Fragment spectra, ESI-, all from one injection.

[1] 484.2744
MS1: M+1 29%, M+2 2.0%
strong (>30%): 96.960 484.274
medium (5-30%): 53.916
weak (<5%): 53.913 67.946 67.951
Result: C25H42NO6S-; most likely C25H43NO6S as [M-H]-. No structure assigned. Likely class: Steroids and steroid derivatives. It comes off at 10.4 min. Energy setting: 30.
Assigned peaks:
- 96.960: HO4S-
- 484.274: C25H42NO6S- (precursor)

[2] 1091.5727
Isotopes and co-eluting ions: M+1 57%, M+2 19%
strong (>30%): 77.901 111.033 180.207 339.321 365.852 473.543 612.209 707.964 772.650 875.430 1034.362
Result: No confident match or formula. It comes off at 10.5 min. Energy setting: 30.

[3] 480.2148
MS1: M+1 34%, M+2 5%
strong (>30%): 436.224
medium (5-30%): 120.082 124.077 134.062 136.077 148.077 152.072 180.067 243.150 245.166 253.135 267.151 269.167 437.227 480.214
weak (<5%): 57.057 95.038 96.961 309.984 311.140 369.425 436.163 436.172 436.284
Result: C26H30N3O6-; most likely C26H31N3O6 as [M-H]-. No structure assigned. Likely class: Tetrapyrroles and derivatives. It comes off at 10.5 min. Energy setting: 30.
Assigned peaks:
- 120.082: C8H10N-
- 124.077: C7H10NO-
- 134.062: C8H8NO-
- 136.077: C8H10NO-
- 148.077: C9H10NO-
- 152.072: C8H10NO2-
- 180.067: C9H10NO3-
- 243.150: C15H19N2O-
- 245.166: C15H21N2O-
- 253.135: C16H17N2O-
- 267.151: C17H19N2O-
- 311.140: C18H19N2O3-
- 436.224: C25H30N3O4- loss of CO2
- 480.214: C26H30N3O6- (precursor)

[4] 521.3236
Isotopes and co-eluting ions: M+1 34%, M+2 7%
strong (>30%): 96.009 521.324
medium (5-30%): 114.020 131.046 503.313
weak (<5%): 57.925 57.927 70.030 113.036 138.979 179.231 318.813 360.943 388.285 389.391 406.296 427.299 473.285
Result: Asn-CA, CC(CCC(=O)NC(CC(N)=O)C(=O)O)C1CCC2C3C(O)CC4CC(O)CCC4(C)C3CC(O)C12C or a close isomer (C28H46N2O7, [M-H]-). Likely class: Steroids and steroid derivatives. It comes off at 10.9 min. Energy setting: 30.
Assigned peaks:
- 70.030: C3H4NO-
- 96.009: C4H2NO2-
- 113.036: C4H5N2O2-
- 114.020: C4H4NO3-
- 131.046: C4H7N2O3-
- 388.285: C24H38NO3-
- 406.296: C24H40NO4-
- 503.313: C28H43N2O6- loss of H2O
- 521.324: C28H45N2O7- (precursor)

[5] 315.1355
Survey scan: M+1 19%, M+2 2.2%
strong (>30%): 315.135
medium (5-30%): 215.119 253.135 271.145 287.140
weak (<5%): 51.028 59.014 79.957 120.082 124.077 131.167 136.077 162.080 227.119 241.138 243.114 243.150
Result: C17H19N2O4- fits the precursor and fragments; [M-H]- of C17H20N2O4. Structure not assigned. It comes off at 10.9 min. Energy setting: 30.
Assigned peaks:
- 59.014: C2H3O2-
- 120.082: C8H10N-
- 124.077: C7H10NO-
- 136.077: C8H10NO-
- 215.119: C13H15N2O-
- 227.119: C14H15N2O- loss of C3H4O3
- 243.114: C14H15N2O2- loss of C3H4O2
- 243.150: C15H19N2O- loss of C2O3
- 253.135: C16H17N2O- loss of CH2O3
- 271.145: C16H19N2O2- loss of CO2
- 287.140: C16H19N2O3- loss of CO
- 315.135: C17H19N2O4- (precursor)

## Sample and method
Mass spectrometer: Thermo Scientific Q Exactive Plus
